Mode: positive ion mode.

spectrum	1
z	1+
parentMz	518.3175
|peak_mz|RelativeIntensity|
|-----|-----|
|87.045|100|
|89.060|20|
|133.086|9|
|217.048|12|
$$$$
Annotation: Ion C22H48NO12+, likely [M+NH4]+ of C22H44O12; structure open. Class: Carboxylic acids and derivatives. (p = 0.98). RT 4.2 min.
Candidates for C22H44O12 [M+NH4]+, with the chance of each: 0.21 CC(=O)OCCOCCOCCOCCOCCOCCOCCOCCOCCOCCO (in silico); 0.03 COC(=O)CCOCCOCCOCCOCCOCCOCCOCCOCCOCCO; 0.76 not listed

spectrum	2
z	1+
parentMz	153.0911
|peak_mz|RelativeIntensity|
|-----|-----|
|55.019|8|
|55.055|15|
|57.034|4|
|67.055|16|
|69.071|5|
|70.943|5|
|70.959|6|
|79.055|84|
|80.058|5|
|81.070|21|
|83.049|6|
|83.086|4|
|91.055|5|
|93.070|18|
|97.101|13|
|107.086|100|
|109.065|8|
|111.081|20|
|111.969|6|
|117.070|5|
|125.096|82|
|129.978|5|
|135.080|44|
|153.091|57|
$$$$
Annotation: The ion is C9H13O2+. (p = 1.00). RT 3.3 min.

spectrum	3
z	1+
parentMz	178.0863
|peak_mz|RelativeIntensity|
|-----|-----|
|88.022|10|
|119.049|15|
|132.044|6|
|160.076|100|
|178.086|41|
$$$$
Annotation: The ion is C10H12NO2+. (p = 1.00). RT 2.9 min.
Candidates for C10H11NO2 [M+H]+, with the chance of each: 0.06 2-oxo-N-(p-tolyl)propanamide, CC(=O)C(=O)Nc1ccc(C)cc1; 0.05 5-Hydroxytryptophol, OCCc1c[nH]c2ccc(O)cc12; 0.89 not listed

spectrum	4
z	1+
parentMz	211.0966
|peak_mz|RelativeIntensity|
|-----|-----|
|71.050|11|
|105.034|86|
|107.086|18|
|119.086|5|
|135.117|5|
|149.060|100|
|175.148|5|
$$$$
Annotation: Ion C11H15O4+, likely [M+H]+ of C11H14O4; structure open. Class: Benzene and substituted derivatives. (p = 0.96). RT 4.9 min.
Candidates for C11H14O4 [M+H]+, with the chance of each: 0.37 2-(2-Hydroxyethoxy)ethyl benzoate, O=C(OCCOCCO)c1ccccc1; 0.63 not listed

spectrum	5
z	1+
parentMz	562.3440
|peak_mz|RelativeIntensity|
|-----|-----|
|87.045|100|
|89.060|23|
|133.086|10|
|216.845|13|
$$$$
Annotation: Peaks explained: 133.086 C6H13O3+, 89.060 C4H9O2+, 87.045 C4H7O2+. Ion C24H52NO13+, likely [M+NH4]+ of C24H48O13; structure open. Class: Organooxygen compounds. (p = 0.97). RT 4.4 min.
Candidates for C24H48O13 [M+NH4]+, with the chance of each: 0.22 CC(=O)OCCOCCOCCOCCOCCOCCOCCOCCOCCOCCOCCO (in silico); 0.78 not listed

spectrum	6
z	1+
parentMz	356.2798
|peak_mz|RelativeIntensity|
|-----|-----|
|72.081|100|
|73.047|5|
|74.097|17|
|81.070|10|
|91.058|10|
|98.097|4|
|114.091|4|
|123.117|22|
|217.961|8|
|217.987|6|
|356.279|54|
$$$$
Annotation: The ion is C20H38NO4+. Class: Fatty Acyls. (p = 1.00). RT 5.0 min.

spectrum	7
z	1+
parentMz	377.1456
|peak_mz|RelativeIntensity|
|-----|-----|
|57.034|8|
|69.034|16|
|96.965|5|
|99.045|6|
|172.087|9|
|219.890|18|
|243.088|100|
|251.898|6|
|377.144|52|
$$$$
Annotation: C17H20N4O6, [M+H]+: Riboflavin or an isomer (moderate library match). Cc1cc2c(cc1C)nc1c(=O)[nH]c(=O)nc-1n2CC(O)C(O)C(O)CO. (Pteridines and derivatives). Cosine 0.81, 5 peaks. RT 3.1 min.

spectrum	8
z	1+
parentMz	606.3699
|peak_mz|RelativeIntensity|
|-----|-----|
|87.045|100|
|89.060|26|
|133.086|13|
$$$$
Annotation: Ion C26H56NO14+, likely [M+NH4]+ of C26H52O14; structure open. Class: Carboxylic acids and derivatives. (p = 0.99). RT 4.6 min.
Candidates for C26H52O14 [M+NH4]+, with the chance of each: 0.23 CC(=O)OCCOCCOCCOCCOCCOCCOCCOCCOCCOCCOCCOCCO (in silico); 0.77 not listed

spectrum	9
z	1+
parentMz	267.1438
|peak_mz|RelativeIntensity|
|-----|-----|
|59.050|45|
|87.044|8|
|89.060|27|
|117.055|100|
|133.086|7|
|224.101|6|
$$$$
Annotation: Fragment formulas: 133.086 C6H13O3+, 117.055 C5H9O3+, 89.060 C4H9O2+, 87.044 C4H7O2+, 59.050 C3H7O+. Ion C11H23O7+, likely [M+H]+ of C11H22O7; structure open. Class: Carboxylic acids and derivatives. (p = 1.00). RT 2.5 min.
Candidates for C11H22O7 [M+H]+, with the chance of each: 0.26 COC(=O)COCCOCCOCCOCCO; 0.74 not listed

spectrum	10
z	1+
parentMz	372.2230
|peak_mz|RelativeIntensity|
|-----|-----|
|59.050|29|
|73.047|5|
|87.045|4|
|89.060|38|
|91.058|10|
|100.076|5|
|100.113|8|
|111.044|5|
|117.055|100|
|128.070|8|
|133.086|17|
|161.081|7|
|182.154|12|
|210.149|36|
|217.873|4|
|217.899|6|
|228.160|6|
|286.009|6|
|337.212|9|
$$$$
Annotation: The ion is C15H34NO9+. Class: Carboxylic acids and derivatives. (p = 0.99). RT 3.3 min.

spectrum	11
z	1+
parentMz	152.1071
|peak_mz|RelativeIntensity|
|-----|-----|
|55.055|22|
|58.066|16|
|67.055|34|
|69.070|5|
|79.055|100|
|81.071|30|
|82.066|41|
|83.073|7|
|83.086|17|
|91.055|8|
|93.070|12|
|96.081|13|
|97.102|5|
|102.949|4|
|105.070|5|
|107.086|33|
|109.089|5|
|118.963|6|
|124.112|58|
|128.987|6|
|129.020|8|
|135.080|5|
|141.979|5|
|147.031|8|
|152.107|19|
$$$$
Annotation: The ion is C9H14NO+. (p = 0.99). RT 3.3 min.

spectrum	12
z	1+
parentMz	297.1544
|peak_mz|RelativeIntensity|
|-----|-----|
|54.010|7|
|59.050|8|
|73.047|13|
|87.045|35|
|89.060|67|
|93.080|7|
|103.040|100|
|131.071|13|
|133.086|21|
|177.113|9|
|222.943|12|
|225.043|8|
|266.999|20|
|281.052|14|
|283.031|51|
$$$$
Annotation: Ion C12H25O8+, likely [M+H]+ of C12H24O8; structure open. (p = 0.96). RT 2.2 min.

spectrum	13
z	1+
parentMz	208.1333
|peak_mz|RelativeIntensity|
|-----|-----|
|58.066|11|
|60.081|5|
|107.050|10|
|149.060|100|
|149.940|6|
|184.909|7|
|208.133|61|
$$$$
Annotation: Main product ions: 149.060 C9H9O2+, 107.050 C7H7O+, 58.066 C3H8N+. The ion is C12H18NO2+. (p = 1.00). RT 0.7 min.

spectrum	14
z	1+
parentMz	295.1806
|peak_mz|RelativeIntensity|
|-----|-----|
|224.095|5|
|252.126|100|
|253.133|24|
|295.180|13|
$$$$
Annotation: Ion C19H23N2O+, likely [M+H]+ of C19H22N2O; structure open. (p = 0.98). RT 4.5 min.
Candidates for C19H22N2O [M+H]+, with the chance of each: 0.41 6-(3-ethyl-4-propoxyphenyl)-2-methyl-1H-benzimidazole, CCCOc1ccc(-c2ccc3nc(C)[nH]c3c2)cc1CC; 0.59 not listed

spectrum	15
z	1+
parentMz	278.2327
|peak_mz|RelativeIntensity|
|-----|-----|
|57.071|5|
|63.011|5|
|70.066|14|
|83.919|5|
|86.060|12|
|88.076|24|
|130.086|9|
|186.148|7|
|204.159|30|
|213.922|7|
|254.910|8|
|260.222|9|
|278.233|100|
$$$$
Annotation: Ion C14H32NO4+, likely [M+H]+ of C14H31NO4; structure open. (p = 0.95). RT 4.1 min.
Candidates for C14H31NO4 [M+H]+, with the chance of each: 0.44 1-butoxy-3-[(3-butoxy-2-hydroxypropyl)amino]propan-2-ol, CCCCOCC(O)CNCC(O)COCCCC; 0.56 not listed

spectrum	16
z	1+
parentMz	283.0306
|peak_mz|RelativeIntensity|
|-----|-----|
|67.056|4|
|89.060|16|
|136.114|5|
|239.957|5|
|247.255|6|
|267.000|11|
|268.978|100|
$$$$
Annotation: No annotation. RT 1.6 min.

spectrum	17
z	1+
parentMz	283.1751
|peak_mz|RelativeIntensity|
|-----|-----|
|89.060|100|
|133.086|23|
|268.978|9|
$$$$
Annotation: The ion is C12H27O7+. Class: Organooxygen compounds. (p = 1.00). RT 2.1 min.

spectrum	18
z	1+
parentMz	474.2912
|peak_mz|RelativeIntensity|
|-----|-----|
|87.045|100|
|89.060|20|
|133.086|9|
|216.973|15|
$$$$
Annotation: Fragments: 133.086 C6H13O3+, 89.060 C4H9O2+, 87.045 C4H7O2+. Ion C20H44NO11+, likely [M+NH4]+ of C20H40O11; structure open. Class: Organooxygen compounds. (p = 0.98). RT 4.0 min.
Candidates for C20H40O11 [M+NH4]+, with the chance of each: 0.23 CC(=O)OCCOCCOCCOCCOCCOCCOCCOCCOCCO (in silico); 0.77 not listed

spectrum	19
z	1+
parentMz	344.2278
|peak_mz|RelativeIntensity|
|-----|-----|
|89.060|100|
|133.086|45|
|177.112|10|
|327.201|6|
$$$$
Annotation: Fragments: 133.086 C6H13O3+, 89.060 C4H9O2+. C14H30O8, seen as [M+NH4]+; assigned to heptaethylene glycol, OCCOCCOCCOCCOCCOCCOCCO. Class: Organooxygen compounds. (p = 0.96). RT 2.5 min.
Candidates for C14H30O8 [M+NH4]+, with the chance of each: 0.96 heptaethylene glycol, OCCOCCOCCOCCOCCOCCOCCO; 0.04 not listed

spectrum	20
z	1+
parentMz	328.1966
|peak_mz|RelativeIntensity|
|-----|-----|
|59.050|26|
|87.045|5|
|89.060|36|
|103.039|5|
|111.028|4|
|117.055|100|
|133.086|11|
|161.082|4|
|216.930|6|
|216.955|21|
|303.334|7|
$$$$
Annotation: Assigned ions: 117.055 C5H9O3+, 89.060 C4H9O2+, 59.050 C3H7O+. Ion C13H30NO8+, likely [M+NH4]+ of C13H26O8; structure open. Class: Carboxylic acids and derivatives. (p = 0.96). RT 2.9 min.
Candidates for C13H26O8 [M+NH4]+, with the chance of each: 0.23 COC(=O)COCCOCCOCCOCCOCCO; 0.77 not listed

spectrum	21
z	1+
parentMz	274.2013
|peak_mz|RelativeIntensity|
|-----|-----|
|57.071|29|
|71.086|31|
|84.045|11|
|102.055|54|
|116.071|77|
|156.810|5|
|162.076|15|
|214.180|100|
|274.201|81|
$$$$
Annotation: The ion is C14H28NO4+. Class: Carboxylic acids and derivatives. (p = 1.00). RT 4.0 min.

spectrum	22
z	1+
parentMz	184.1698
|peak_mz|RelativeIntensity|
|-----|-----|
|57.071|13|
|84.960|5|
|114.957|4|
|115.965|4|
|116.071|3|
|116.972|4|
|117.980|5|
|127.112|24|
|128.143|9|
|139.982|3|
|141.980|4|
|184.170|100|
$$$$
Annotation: Fragments: 128.143 C8H18N+, 127.112 C8H15O+, 57.071 C4H9+. The ion is C11H22NO+. (p = 0.94). RT 4.6 min.
Candidates for C11H21NO [M+H]+, with the chance of each: 0.41 N-cyclopropyloctanamide, CCCCCCCC(=O)NC1CC1; 0.05 2-heptyl-5-methyl-4,5-dihydro-1,3-oxazole, CCCCCCCC1=NCC(C)O1; 0.54 not listed

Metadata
MS platform: Q Exactive HF
Sample: method: LC-MS/MS positive mode, Q Exactive HF; run type: blank
Title: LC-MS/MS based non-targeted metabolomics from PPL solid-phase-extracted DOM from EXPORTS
